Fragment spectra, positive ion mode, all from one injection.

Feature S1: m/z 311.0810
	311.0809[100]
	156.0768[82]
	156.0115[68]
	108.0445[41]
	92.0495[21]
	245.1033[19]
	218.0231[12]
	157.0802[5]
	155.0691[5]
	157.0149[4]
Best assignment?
Level 2: Sulfadimethoxine | C12H14N4O4S | [M+H]+ | COc1cc(NS(=O)(=O)c2ccc(N)cc2)nc(OC)n1 Ambiguous: Sulfadoxine (COc1ncnc(NS(=O)(=O)c2ccc(N)cc2)c1OC) fits too. (Benzenoids / Benzene and substituted derivatives). Retention 205 s.
Peak formulas, by exact mass: m/z 92.0495 C6H6N+; m/z 108.0445 C6H6NO+; m/z 156.0115 C6H6NO2S+; m/z 156.0768 C6H10N3O2+; m/z 218.0231 C6H8N3O4S+ loss of C6H7N; m/z 245.1033 C12H13N4O2+ loss of H2O2S; m/z 311.0809 C12H15N4O4S+ precursor

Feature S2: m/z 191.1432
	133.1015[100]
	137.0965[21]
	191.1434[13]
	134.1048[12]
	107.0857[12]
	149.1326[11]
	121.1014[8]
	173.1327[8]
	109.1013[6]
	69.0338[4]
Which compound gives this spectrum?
Composition C13H19O+; not identified further. Estimated probability 1.00. Retention 207 s.
Peak formulas, by exact mass: m/z 69.0338 C4H5O+; m/z 107.0857 C8H11+ loss of C5H8O; m/z 109.1013 C8H13+ loss of C5H6O; m/z 121.1014 C9H13+ loss of C4H6O; m/z 133.1015 C10H13+ loss of C3H6O; m/z 137.0965 C9H13O+ loss of C4H6; m/z 149.1326 C11H17+ loss of C2H2O; m/z 173.1327 C13H17+ loss of H2O; m/z 191.1434 C13H19O+ precursor
Possible structures (probability): CC1=CC(=O)CC(C)(C)C1C=CC(C)O as [M+H-H2O]+ 8%; 4-(2,6,6-Trimethylcyclohexa-1,3-dienyl)but-3-en-2-one, CC(=O)C=CC1=C(C)C=CCC1(C)C as [M+H]+ 5%; CC(=O)C=CC1C(C)=CCC(O)C1(C)C as [M+H-H2O]+ 4%; Megastigmatrienone, C=CC=CC1C(C)=CC(=O)CC1(C)C as [M+H]+ 3%; not listed 80%

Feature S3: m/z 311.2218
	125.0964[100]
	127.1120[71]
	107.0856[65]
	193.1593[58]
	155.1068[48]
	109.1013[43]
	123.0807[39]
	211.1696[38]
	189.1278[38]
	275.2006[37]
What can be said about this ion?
Composition C18H31O4+; not identified further. Estimated probability 1.00. Retention 210 s.
Peak formulas, by exact mass: m/z 107.0856 C8H11+; m/z 109.1013 C8H13+; m/z 123.0807 C8H11O+; m/z 125.0964 C8H13O+; m/z 127.1120 C8H15O+; m/z 155.1068 C9H15O2+; m/z 193.1593 C13H21O+; m/z 211.1696 C13H23O2+; m/z 275.2006 C18H27O2+ loss of 2 H2O

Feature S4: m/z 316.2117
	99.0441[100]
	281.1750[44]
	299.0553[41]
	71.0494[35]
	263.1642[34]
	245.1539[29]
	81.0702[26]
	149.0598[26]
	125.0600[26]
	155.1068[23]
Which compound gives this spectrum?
Composition C16H30NO5+; not identified further. Estimated probability 1.00. Retention 211 s.
Peak formulas, by exact mass: m/z 71.0494 C4H7O+; m/z 81.0702 C6H9+; m/z 99.0441 C5H7O2+; m/z 125.0600 C7H9O2+; m/z 149.0598 C9H9O2+; m/z 155.1068 C9H15O2+; m/z 245.1539 C16H21O2+ loss of H9NO3; m/z 263.1642 C16H23O3+ loss of 2 H2O + NH3; m/z 281.1750 C16H25O4+ loss of H2O + NH3

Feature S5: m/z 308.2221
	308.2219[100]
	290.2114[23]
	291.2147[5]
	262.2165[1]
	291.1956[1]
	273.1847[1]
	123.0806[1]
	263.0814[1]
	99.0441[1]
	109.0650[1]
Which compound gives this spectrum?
Composition C18H30NO3+; not identified further. Estimated probability 0.99. Retention 211 s.
Peak formulas, by exact mass: m/z 123.0806 C8H11O+; m/z 262.2165 C17H28NO+ loss of CH2O2; m/z 273.1847 C18H25O2+ loss of H2O + NH3; m/z 290.2114 C18H28NO2+ loss of H2O; m/z 291.1956 C18H27O3+ loss of NH3; m/z 308.2219 C18H30NO3+ precursor

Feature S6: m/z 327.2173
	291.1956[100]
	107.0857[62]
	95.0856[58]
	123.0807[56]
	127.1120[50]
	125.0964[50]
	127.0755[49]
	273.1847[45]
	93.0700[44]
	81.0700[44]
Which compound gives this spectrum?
Ion C18H31O5+, likely [M+H]+ of C18H30O5; structure open. Estimated probability 0.81. Retention 212 s.
Peak formulas, by exact mass: m/z 81.0700 C6H9+; m/z 93.0700 C7H9+; m/z 95.0856 C7H11+; m/z 107.0857 C8H11+; m/z 123.0807 C8H11O+; m/z 125.0964 C8H13O+; m/z 127.0755 C7H11O2+; m/z 127.1120 C8H15O+; m/z 273.1847 C18H25O2+ loss of 3 H2O; m/z 291.1956 C18H27O3+ loss of 2 H2O

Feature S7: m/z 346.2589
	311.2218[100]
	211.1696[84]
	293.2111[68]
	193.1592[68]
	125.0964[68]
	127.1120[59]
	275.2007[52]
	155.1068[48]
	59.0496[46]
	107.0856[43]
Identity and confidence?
Ion C18H36NO5+, likely [M+NH4]+ of C18H32O5; structure open. Estimated probability 0.91. Retention 213 s.
Peak formulas, by exact mass: m/z 59.0496 C3H7O+; m/z 107.0856 C8H11+; m/z 125.0964 C8H13O+; m/z 127.1120 C8H15O+; m/z 155.1068 C9H15O2+; m/z 211.1696 C13H23O2+; m/z 275.2007 C18H27O2+ loss of H9NO3; m/z 293.2111 C18H29O3+ loss of 2 H2O + NH3; m/z 311.2218 C18H31O4+ loss of H2O + NH3

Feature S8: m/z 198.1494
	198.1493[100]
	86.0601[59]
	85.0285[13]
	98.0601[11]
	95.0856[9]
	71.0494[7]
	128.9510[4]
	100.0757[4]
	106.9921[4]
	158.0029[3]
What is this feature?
Composition C11H20NO2+; not identified further. Estimated probability 0.99. Retention 213 s.
Peak formulas, by exact mass: m/z 71.0494 C4H7O+; m/z 85.0285 C4H5O2+; m/z 86.0601 C4H8NO+; m/z 95.0856 C7H11+; m/z 98.0601 C5H8NO+; m/z 100.0757 C5H10NO+ loss of C6H10O; m/z 198.1493 C11H20NO2+ precursor

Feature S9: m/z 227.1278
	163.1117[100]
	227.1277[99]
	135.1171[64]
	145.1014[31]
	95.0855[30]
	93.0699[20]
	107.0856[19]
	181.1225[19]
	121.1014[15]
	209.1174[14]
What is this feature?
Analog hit: Dodecanedioic acid | O=C(O)CCCCCCCCCCC(=O)O | [M+H]+ | delta -4.0313 | -H4. Ion C12H19O4+, neutral C12H18O4. Treat the relationship as a lead only. Retention 214 s.
Peak formulas, by exact mass: m/z 93.0699 C7H9+; m/z 95.0855 C7H11+; m/z 107.0856 C8H11+; m/z 121.1014 C9H13+; m/z 135.1171 C10H15+ loss of C2H4O4; m/z 145.1014 C11H13+ loss of CH6O4; m/z 163.1117 C11H15O+ loss of CH2O2 + H2O; m/z 181.1225 C11H17O2+ loss of CH2O2; m/z 209.1174 C12H17O3+ loss of H2O; m/z 227.1277 C12H19O4+ precursor

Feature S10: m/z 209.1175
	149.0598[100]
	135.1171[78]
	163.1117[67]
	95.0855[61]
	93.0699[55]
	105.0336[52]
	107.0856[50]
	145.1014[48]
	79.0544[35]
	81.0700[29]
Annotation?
Composition C12H17O3+; not identified further. Estimated probability 1.00. Retention 214 s.
Peak formulas, by exact mass: m/z 79.0544 C6H7+; m/z 81.0700 C6H9+; m/z 93.0699 C7H9+; m/z 95.0855 C7H11+; m/z 105.0336 C7H5O+; m/z 107.0856 C8H11+; m/z 135.1171 C10H15+ loss of C2H2O3; m/z 145.1014 C11H13+ loss of CH2O2 + H2O; m/z 149.0598 C9H9O2+ loss of C3H8O; m/z 163.1117 C11H15O+ loss of CH2O2

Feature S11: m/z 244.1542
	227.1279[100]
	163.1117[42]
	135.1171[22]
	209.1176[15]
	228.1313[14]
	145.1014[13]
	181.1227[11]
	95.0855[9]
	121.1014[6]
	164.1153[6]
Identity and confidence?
Composition C12H22NO4+; not identified further. Estimated probability 1.00. Retention 215 s.
Peak formulas, by exact mass: m/z 95.0855 C7H11+; m/z 121.1014 C9H13+; m/z 135.1171 C10H15+; m/z 145.1014 C11H13+ loss of CH9NO4; m/z 163.1117 C11H15O+ loss of CH7NO3; m/z 181.1227 C11H17O2+ loss of CH5NO2; m/z 209.1176 C12H17O3+ loss of H2O + NH3; m/z 227.1279 C12H19O4+ loss of NH3

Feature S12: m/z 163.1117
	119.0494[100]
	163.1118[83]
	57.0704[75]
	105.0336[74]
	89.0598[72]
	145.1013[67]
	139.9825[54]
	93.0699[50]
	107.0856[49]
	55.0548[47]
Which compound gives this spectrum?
Composition C11H15O+; not identified further. Estimated probability 1.00. Retention 215 s.
Peak formulas, by exact mass: m/z 55.0548 C4H7+; m/z 57.0704 C4H9+; m/z 93.0699 C7H9+ loss of C4H6O; m/z 105.0336 C7H5O+ loss of C4H10; m/z 107.0856 C8H11+ loss of C3H4O; m/z 119.0494 C8H7O+ loss of C3H8; m/z 145.1013 C11H13+ loss of H2O; m/z 163.1118 C11H15O+ precursor

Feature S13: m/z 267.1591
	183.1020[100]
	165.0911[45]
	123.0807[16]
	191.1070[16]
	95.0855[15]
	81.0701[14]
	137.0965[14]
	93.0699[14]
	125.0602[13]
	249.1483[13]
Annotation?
Composition C15H23O4+; not identified further. Estimated probability 1.00. Retention 216 s.
Peak formulas, by exact mass: m/z 81.0701 C6H9+; m/z 93.0699 C7H9+; m/z 95.0855 C7H11+; m/z 123.0807 C8H11O+; m/z 125.0602 C7H9O2+; m/z 137.0965 C9H13O+; m/z 165.0911 C10H13O2+; m/z 183.1020 C10H15O3+ loss of C5H8O; m/z 191.1070 C12H15O2+ loss of C3H8O2; m/z 249.1483 C15H21O3+ loss of H2O

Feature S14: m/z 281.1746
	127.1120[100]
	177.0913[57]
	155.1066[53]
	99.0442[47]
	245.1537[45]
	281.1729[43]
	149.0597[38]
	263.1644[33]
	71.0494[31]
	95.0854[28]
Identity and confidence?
Composition C16H25O4+; not identified further. Estimated probability 0.99. Retention 216 s.
Peak formulas, by exact mass: m/z 71.0494 C4H7O+; m/z 95.0854 C7H11+; m/z 99.0442 C5H7O2+; m/z 127.1120 C8H15O+; m/z 149.0597 C9H9O2+; m/z 155.1066 C9H15O2+; m/z 177.0913 C11H13O2+; m/z 245.1537 C16H21O2+ loss of 2 H2O; m/z 263.1644 C16H23O3+ loss of H2O; m/z 281.1729 C16H25O4+ precursor

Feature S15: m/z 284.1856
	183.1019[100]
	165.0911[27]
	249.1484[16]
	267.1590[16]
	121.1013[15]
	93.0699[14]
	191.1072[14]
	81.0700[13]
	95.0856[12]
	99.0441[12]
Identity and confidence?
Composition C15H26NO4+; not identified further. Estimated probability 0.93. Retention 216 s.
Peak formulas, by exact mass: m/z 81.0700 C6H9+; m/z 93.0699 C7H9+; m/z 95.0856 C7H11+; m/z 99.0441 C5H7O2+; m/z 121.1013 C9H13+; m/z 165.0911 C10H13O2+; m/z 183.1019 C10H15O3+; m/z 191.1072 C12H15O2+ loss of C3H11NO2; m/z 249.1484 C15H21O3+ loss of H2O + NH3; m/z 267.1590 C15H23O4+ loss of NH3

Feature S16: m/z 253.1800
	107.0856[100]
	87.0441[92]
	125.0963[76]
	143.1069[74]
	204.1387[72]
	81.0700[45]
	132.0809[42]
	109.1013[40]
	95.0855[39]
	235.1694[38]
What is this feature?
Composition C15H25O3+; not identified further. Estimated probability 1.00. Retention 218 s.
Peak formulas, by exact mass: m/z 81.0700 C6H9+; m/z 87.0441 C4H7O2+; m/z 95.0855 C7H11+; m/z 107.0856 C8H11+; m/z 109.1013 C8H13+; m/z 125.0963 C8H13O+; m/z 143.1069 C8H15O2+; m/z 235.1694 C15H23O2+ loss of H2O

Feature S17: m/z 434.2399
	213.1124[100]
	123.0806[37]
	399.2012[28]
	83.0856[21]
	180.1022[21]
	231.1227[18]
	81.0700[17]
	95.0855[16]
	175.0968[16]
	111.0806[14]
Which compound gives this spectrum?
Composition C20H36NO9+; not identified further. Estimated probability 0.99. Retention 218 s.
Peak formulas, by exact mass: m/z 81.0700 C6H9+; m/z 83.0856 C6H11+; m/z 95.0855 C7H11+; m/z 111.0806 C7H11O+; m/z 123.0806 C8H11O+; m/z 175.0968 C8H15O4+; m/z 180.1022 C10H14NO2+; m/z 213.1124 C11H17O4+; m/z 231.1227 C11H19O5+; m/z 399.2012 C20H31O8+ loss of H2O + NH3

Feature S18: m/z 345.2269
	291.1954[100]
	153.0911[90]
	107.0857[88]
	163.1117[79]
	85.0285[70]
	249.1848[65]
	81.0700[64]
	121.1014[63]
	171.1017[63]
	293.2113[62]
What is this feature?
Composition C18H33O6+; not identified further. Estimated probability 0.99. Retention 219 s.
Peak formulas, by exact mass: m/z 81.0700 C6H9+; m/z 85.0285 C4H5O2+; m/z 107.0857 C8H11+; m/z 121.1014 C9H13+; m/z 153.0911 C9H13O2+; m/z 163.1117 C11H15O+; m/z 171.1017 C9H15O3+; m/z 249.1848 C16H25O2+ loss of C2H8O4; m/z 291.1954 C18H27O3+ loss of 3 H2O

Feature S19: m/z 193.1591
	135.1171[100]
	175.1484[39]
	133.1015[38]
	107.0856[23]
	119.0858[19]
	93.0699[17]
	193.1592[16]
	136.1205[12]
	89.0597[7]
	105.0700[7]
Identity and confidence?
Ion C13H21O+, likely [M+H]+ of C13H20O; structure open. Estimated probability 0.79. Retention 219 s.
Peak formulas, by exact mass: m/z 93.0699 C7H9+; m/z 105.0700 C8H9+ loss of C5H12O; m/z 107.0856 C8H11+ loss of C5H10O; m/z 119.0858 C9H11+ loss of C4H10O; m/z 133.1015 C10H13+ loss of C3H8O; m/z 135.1171 C10H15+ loss of C3H6O; m/z 175.1484 C13H19+ loss of H2O; m/z 193.1592 C13H21O+ precursor
Possible structures for C13H20O [M+H]+ (probability): Ionone, CC(=O)C=CC1C(C)=CCCC1(C)C 5%; 1-(3-methyl-6-prop-1-en-2-ylcyclohex-2-en-1-yl)propan-2-one, C=C(C)C1CCC(C)=CC1CC(C)=O 5%; pseudoionone, CC(=O)C=CC=C(C)CCC=C(C)C 4%; not listed 86%

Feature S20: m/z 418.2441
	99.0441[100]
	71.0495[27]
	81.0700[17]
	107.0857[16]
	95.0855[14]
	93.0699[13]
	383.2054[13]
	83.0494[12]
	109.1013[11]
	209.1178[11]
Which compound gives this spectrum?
Ion C20H36NO8+, likely [M+NH4]+ of C20H32O8; structure open. Estimated probability 0.93. Retention 219 s.
Peak formulas, by exact mass: m/z 71.0495 C4H7O+; m/z 81.0700 C6H9+; m/z 83.0494 C5H7O+; m/z 93.0699 C7H9+; m/z 95.0855 C7H11+; m/z 99.0441 C5H7O2+; m/z 107.0857 C8H11+; m/z 109.1013 C8H13+; m/z 209.1178 C12H17O3+

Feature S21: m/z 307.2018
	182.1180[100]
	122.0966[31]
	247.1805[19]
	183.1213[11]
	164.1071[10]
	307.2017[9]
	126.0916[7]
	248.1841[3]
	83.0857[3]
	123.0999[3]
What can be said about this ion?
Tentative composition C17H27N2O3+. Estimated probability 0.51. Retention 219 s.
Peak formulas, by exact mass: m/z 122.0966 C8H12N+; m/z 126.0916 C7H12NO+; m/z 164.1071 C10H14NO+; m/z 182.1180 C10H16NO2+; m/z 247.1805 C15H23N2O+ loss of C2H4O2; m/z 307.2017 C17H27N2O3+ precursor

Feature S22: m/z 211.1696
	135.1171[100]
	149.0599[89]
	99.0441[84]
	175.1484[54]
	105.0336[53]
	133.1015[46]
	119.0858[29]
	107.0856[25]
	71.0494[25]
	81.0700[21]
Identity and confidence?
Ion C13H23O2+, likely [M+H]+ of C13H22O2; structure open. Estimated probability 0.99. Retention 220 s.
Peak formulas, by exact mass: m/z 71.0494 C4H7O+; m/z 81.0700 C6H9+; m/z 99.0441 C5H7O2+; m/z 107.0856 C8H11+; m/z 133.1015 C10H13+ loss of C3H10O2; m/z 135.1171 C10H15+ loss of C3H8O2; m/z 175.1484 C13H19+ loss of 2 H2O

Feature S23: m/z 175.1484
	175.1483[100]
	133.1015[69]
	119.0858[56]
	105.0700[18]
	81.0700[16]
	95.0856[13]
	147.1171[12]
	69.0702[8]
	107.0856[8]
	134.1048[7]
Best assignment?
Composition C13H19+; not identified further. Estimated probability 1.00. Retention 221 s.
Peak formulas, by exact mass: m/z 69.0702 C5H9+; m/z 81.0700 C6H9+ loss of C7H10; m/z 95.0856 C7H11+ loss of C6H8; m/z 105.0700 C8H9+ loss of C5H10; m/z 107.0856 C8H11+ loss of C5H8; m/z 119.0858 C9H11+ loss of C4H8; m/z 133.1015 C10H13+ loss of C3H6; m/z 147.1171 C11H15+ loss of C2H4; m/z 175.1483 C13H19+ precursor
Possible structures for C13H20O [M+H-H2O]+ (probability): 2,5,5-trimethyl-1,3,6,7-tetrahydronaphthalen-2-ol, CC1(O)CC=C2C(=CCCC2(C)C)C1 12%; CC1=CC2=CC(O)CC(C)(C)C2CC1 (in silico) 3%; not listed 85%

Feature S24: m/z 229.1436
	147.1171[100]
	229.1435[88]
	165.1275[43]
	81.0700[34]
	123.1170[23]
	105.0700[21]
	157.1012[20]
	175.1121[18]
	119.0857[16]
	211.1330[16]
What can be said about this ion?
C12H20O4, [M+H]+: FA 12:2;O2 or an isomer (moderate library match). Only the carbons, unsaturation and extra oxygens of the chain are known. (fatty acid). Retention 221 s.
Peak formulas, by exact mass: m/z 81.0700 C6H9+; m/z 105.0700 C8H9+; m/z 119.0857 C9H11+; m/z 123.1170 C9H15+; m/z 147.1171 C11H15+ loss of CH6O4; m/z 157.1012 C12H13+ loss of H8O4; m/z 165.1275 C11H17O+ loss of CH2O2 + H2O; m/z 175.1121 C12H15O+ loss of 3 H2O; m/z 229.1435 C12H21O4+ precursor

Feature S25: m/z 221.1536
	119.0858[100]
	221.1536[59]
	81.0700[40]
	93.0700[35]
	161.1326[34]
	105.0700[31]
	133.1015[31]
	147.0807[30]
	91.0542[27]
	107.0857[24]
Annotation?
Composition C14H21O2+; not identified further. Estimated probability 1.00. Retention 222 s.
Peak formulas, by exact mass: m/z 81.0700 C6H9+; m/z 91.0542 C7H7+; m/z 93.0700 C7H9+; m/z 105.0700 C8H9+; m/z 107.0857 C8H11+; m/z 119.0858 C9H11+; m/z 133.1015 C10H13+ loss of C4H8O2; m/z 147.0807 C10H11O+ loss of C4H10O; m/z 161.1326 C12H17+ loss of C2H4O2; m/z 221.1536 C14H21O2+ precursor

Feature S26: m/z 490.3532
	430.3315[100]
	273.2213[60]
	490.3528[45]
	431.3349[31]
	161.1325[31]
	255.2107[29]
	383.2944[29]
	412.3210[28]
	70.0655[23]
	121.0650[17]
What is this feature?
Ion C29H48NO5+, likely [M+H]+ of C29H47NO5; structure open. Estimated probability 0.92. Retention 226 s.
Peak formulas, by exact mass: m/z 70.0655 C4H8N+; m/z 121.0650 C8H9O+; m/z 161.1325 C12H17+; m/z 255.2107 C19H27+; m/z 273.2213 C19H29O+; m/z 383.2944 C26H39O2+; m/z 412.3210 C27H42NO2+ loss of C2H6O3; m/z 430.3315 C27H44NO3+ loss of C2H4O2; m/z 490.3528 C29H48NO5+ precursor
Possible structures for C29H47NO5 [M+H]+ (probability): CC(=O)OC1CC(CO)CNC12OC1CC3C4CCC5CC(O)CCC5(C)C4CCC3(C)C1C2C (in silico) 15%; CC(=O)OC1CCC2(C)C(CCC3C2CCC2(C)C3CC3OC4(NCC(CO)CC4O)C(C)C32)C1 (in silico) 3%; not listed 82%

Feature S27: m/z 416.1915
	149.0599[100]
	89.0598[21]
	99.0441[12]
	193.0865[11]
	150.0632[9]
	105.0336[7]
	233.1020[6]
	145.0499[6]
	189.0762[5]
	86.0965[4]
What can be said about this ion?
Ion C19H30NO9+, likely [M+NH4]+ of C19H26O9; structure open. Likely class: Benzene and substituted derivatives. Estimated probability 0.94. Retention 227 s.
Peak formulas, by exact mass: m/z 89.0598 C4H9O2+; m/z 99.0441 C5H7O2+; m/z 105.0336 C7H5O+; m/z 145.0499 C6H9O4+; m/z 149.0599 C9H9O2+; m/z 189.0762 C8H13O5+; m/z 193.0865 C11H13O3+; m/z 233.1020 C10H17O6+
Possible structures for C19H26O9 [M+NH4]+ (probability): O=C(CCC(=O)OCCOCCOC(=O)c1ccccc1)OCCOCCO (in silico) 11%; not listed 89%

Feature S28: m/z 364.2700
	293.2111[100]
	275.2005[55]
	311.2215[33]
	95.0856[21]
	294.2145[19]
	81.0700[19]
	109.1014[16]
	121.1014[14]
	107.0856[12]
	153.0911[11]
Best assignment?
Ion C18H38NO6+, likely [M+NH4]+ of C18H34O6; structure open. Likely class: Fatty Acyls. Estimated probability 0.96. Retention 227 s.
Peak formulas, by exact mass: m/z 81.0700 C6H9+; m/z 95.0856 C7H11+; m/z 107.0856 C8H11+; m/z 109.1014 C8H13+; m/z 121.1014 C9H13+; m/z 153.0911 C9H13O2+; m/z 275.2005 C18H27O2+ loss of H11NO4; m/z 293.2111 C18H29O3+ loss of H9NO3; m/z 311.2215 C18H31O4+ loss of 2 H2O + NH3
Possible structures for C18H34O6 [M+NH4]+ (probability): Phloionic acid, O=C(O)CCCCCCCC(O)C(O)CCCCCCCC(=O)O 46%; not listed 54%

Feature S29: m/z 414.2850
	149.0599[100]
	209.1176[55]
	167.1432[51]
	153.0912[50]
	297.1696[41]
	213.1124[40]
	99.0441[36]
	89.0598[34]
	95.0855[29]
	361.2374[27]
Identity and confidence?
Composition C22H40NO6+; not identified further. Estimated probability 0.99. Retention 228 s.
Peak formulas, by exact mass: m/z 95.0855 C7H11+; m/z 99.0441 C5H7O2+; m/z 149.0599 C9H9O2+; m/z 153.0912 C9H13O2+; m/z 167.1432 C11H19O+; m/z 209.1176 C12H17O3+; m/z 213.1124 C11H17O4+; m/z 297.1696 C16H25O5+; m/z 361.2374 C22H33O4+ loss of 2 H2O + NH3

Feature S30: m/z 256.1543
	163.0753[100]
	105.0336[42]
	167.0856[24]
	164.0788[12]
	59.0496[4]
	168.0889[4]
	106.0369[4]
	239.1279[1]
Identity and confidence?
Composition C13H22NO4+; not identified further. Estimated probability 1.00. Retention 229 s.
Peak formulas, by exact mass: m/z 59.0496 C3H7O+; m/z 105.0336 C7H5O+; m/z 163.0753 C10H11O2+ loss of C3H11NO2; m/z 167.0856 C13H11+ loss of H11NO4

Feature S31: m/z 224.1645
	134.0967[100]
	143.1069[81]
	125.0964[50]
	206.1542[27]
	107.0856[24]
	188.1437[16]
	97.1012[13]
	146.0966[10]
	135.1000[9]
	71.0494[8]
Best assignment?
Composition C13H22NO2+; not identified further. Estimated probability 1.00. Retention 230 s.
Peak formulas, by exact mass: m/z 71.0494 C4H7O+; m/z 97.1012 C7H13+; m/z 107.0856 C8H11+; m/z 125.0964 C8H13O+ loss of C5H9NO; m/z 134.0967 C9H12N+ loss of C4H10O2; m/z 143.1069 C8H15O2+ loss of C5H7N; m/z 146.0966 C10H12N+ loss of C3H10O2; m/z 188.1437 C13H18N+ loss of 2 H2O; m/z 206.1542 C13H20NO+ loss of H2O

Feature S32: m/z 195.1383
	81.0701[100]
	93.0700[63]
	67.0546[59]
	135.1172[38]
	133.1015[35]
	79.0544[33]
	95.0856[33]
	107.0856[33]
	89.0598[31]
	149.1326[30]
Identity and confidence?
Composition C12H19O2+; not identified further. Estimated probability 1.00. Retention 230 s.
Peak formulas, by exact mass: m/z 67.0546 C5H7+; m/z 79.0544 C6H7+; m/z 81.0701 C6H9+; m/z 93.0700 C7H9+; m/z 95.0856 C7H11+; m/z 107.0856 C8H11+ loss of C4H8O2; m/z 133.1015 C10H13+ loss of C2H6O2; m/z 135.1172 C10H15+ loss of C2H4O2; m/z 149.1326 C11H17+ loss of CH2O2

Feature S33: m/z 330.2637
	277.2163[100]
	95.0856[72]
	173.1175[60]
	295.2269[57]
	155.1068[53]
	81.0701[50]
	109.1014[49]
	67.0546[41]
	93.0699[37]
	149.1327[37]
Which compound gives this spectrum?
Composition C18H36NO4+; not identified further. Estimated probability 1.00. Retention 231 s.
Peak formulas, by exact mass: m/z 67.0546 C5H7+; m/z 81.0701 C6H9+; m/z 93.0699 C7H9+; m/z 95.0856 C7H11+; m/z 109.1014 C8H13+; m/z 149.1327 C11H17+; m/z 155.1068 C9H15O2+; m/z 173.1175 C9H17O3+; m/z 277.2163 C18H29O2+ loss of 2 H2O + NH3; m/z 295.2269 C18H31O3+ loss of H2O + NH3

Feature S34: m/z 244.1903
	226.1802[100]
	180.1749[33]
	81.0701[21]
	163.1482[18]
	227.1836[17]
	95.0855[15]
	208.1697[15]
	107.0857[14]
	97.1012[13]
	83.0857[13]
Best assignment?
Ion C13H26NO3+, likely [M+H]+ of C13H25NO3; structure open. Likely class: Fatty Acyls. Estimated probability 0.96. Retention 231 s.
Peak formulas, by exact mass: m/z 81.0701 C6H9+; m/z 83.0857 C6H11+; m/z 95.0855 C7H11+; m/z 97.1012 C7H13+; m/z 107.0857 C8H11+; m/z 163.1482 C12H19+ loss of CH7NO3; m/z 180.1749 C12H22N+ loss of CH2O2 + H2O; m/z 208.1697 C13H22NO+ loss of 2 H2O; m/z 226.1802 C13H24NO2+ loss of H2O
Possible structures for C13H25NO3 [M+H]+ (probability): 13-amino-13-oxotridecanoic acid, NC(=O)CCCCCCCCCCCC(=O)O (in silico) 21%; not listed 79%

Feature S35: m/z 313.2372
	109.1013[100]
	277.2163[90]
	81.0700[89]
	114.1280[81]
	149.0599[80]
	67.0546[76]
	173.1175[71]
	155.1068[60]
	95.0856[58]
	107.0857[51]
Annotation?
Composition C18H33O4+; not identified further. Estimated probability 1.00. Retention 232 s.
Peak formulas, by exact mass: m/z 67.0546 C5H7+; m/z 81.0700 C6H9+; m/z 95.0856 C7H11+; m/z 107.0857 C8H11+; m/z 109.1013 C8H13+; m/z 149.0599 C9H9O2+; m/z 155.1068 C9H15O2+; m/z 173.1175 C9H17O3+; m/z 277.2163 C18H29O2+ loss of 2 H2O

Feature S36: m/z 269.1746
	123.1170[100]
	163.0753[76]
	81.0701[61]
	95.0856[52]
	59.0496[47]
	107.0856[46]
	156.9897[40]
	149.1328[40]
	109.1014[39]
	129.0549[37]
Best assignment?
Composition C15H25O4+; not identified further. Estimated probability 1.00. Retention 234 s.
Peak formulas, by exact mass: m/z 59.0496 C3H7O+; m/z 81.0701 C6H9+; m/z 95.0856 C7H11+; m/z 107.0856 C8H11+; m/z 109.1014 C8H13+; m/z 123.1170 C9H15+; m/z 129.0549 C6H9O3+; m/z 149.1328 C11H17+

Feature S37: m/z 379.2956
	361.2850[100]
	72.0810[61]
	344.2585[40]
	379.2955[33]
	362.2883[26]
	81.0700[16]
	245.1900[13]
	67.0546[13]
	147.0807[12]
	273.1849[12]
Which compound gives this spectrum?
Ion C22H39N2O3+, likely [M+H]+ of C22H38N2O3; structure open. Estimated probability 0.89. Retention 238 s.
Peak formulas, by exact mass: m/z 67.0546 C5H7+; m/z 72.0810 C4H10N+; m/z 81.0700 C6H9+; m/z 147.0807 C10H11O+; m/z 245.1900 C17H25O+; m/z 344.2585 C22H34NO2+ loss of H2O + NH3; m/z 361.2850 C22H37N2O2+ loss of H2O; m/z 379.2955 C22H39N2O3+ precursor

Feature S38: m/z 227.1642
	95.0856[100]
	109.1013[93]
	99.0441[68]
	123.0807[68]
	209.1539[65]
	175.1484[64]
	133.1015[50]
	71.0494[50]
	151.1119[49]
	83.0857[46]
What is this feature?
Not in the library, but it fragments like 7-methylidene-10-oxo-4-propan-2-ylundec-5-enoic acid (C=C(C=CC(CCC(=O)O)C(C)C)CCC(C)=O) offset by -26.0157 = -C2H2. That gives C13H22O3 ([M+H]+). Treat the relationship as a lead only. Retention 238 s.
Peak formulas, by exact mass: m/z 71.0494 C4H7O+; m/z 83.0857 C6H11+; m/z 95.0856 C7H11+; m/z 99.0441 C5H7O2+; m/z 109.1013 C8H13+; m/z 123.0807 C8H11O+; m/z 133.1015 C10H13+ loss of C3H10O3; m/z 151.1119 C10H15O+ loss of C3H8O2; m/z 209.1539 C13H21O2+ loss of H2O

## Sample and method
Organism: Homo sapiens
MS platform: Q Exactive
Study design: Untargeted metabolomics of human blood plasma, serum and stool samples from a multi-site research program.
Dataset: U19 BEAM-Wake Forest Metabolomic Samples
Tags: Serum, Plasma, Fecal
Accession: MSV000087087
